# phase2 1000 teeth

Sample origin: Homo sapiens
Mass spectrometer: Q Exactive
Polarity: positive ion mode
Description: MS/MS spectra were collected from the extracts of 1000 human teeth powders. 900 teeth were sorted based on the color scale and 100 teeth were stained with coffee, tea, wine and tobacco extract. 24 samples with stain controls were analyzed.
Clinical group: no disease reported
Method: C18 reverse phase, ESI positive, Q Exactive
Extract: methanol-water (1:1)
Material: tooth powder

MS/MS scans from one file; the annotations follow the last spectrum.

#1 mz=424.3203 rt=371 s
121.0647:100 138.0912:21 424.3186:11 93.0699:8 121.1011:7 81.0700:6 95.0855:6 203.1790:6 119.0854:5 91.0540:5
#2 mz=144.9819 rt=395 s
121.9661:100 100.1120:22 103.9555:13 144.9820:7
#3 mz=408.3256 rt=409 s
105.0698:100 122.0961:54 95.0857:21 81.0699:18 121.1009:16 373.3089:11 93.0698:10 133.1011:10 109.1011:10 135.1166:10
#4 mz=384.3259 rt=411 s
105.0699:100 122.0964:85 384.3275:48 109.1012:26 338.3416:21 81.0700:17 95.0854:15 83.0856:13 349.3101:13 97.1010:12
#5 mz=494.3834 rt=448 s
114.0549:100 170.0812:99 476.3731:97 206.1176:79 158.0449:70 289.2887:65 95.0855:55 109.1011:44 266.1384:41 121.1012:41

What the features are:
1 (424.3203): Ion C28H42NO2+, likely [M+H]+ of C28H41NO2; structure open. Class: Phenols.
Peak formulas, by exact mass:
- 81.0700 = C6H9+
- 91.0540 = C7H7+
- 93.0699 = C7H9+
- 95.0855 = C7H11+
- 119.0854 = C9H11+
- 121.0647 = C8H9O+
- 121.1011 = C9H13+
- 138.0912 = C8H12NO+
- 203.1790 = C15H23+
- 424.3186 = C28H42NO2+ (precursor)
2 (144.9819): Not annotated.
3 (408.3256): Ion C28H42NO+, likely [M+H]+ of C28H41NO; structure open. Class: Fatty Acyls.
Peak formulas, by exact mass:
- 81.0699 = C6H9+
- 93.0698 = C7H9+
- 95.0857 = C7H11+
- 105.0698 = C8H9+
- 109.1011 = C8H13+
- 121.1009 = C9H13+
- 122.0961 = C8H12N+
- 133.1011 = C10H13+
- 135.1166 = C10H15+
4 (384.3259): Ion C26H42NO+, likely [M+H]+ of C26H41NO; structure open. Class: Fatty Acyls.
Peak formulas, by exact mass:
- 81.0700 = C6H9+
- 83.0856 = C6H11+
- 95.0854 = C7H11+
- 97.1010 = C7H13+
- 105.0699 = C8H9+
- 109.1012 = C8H13+
- 122.0964 = C8H12N+
- 384.3275 = C26H42NO+ (precursor)
5 (494.3834): Ion C29H52NO5+, likely [M+H]+ of C29H51NO5; structure open.
Peak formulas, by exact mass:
- 95.0855 = C7H11+
- 109.1011 = C8H13+
- 114.0549 = C5H8NO2+
- 121.1012 = C9H13+
- 158.0449 = C6H8NO4+
- 170.0812 = C8H12NO3+
- 206.1176 = C12H16NO2+
- 266.1384 = C14H20NO4+
- 289.2887 = C21H37+
- 476.3731 = C29H50NO4+ (loss of H2O)
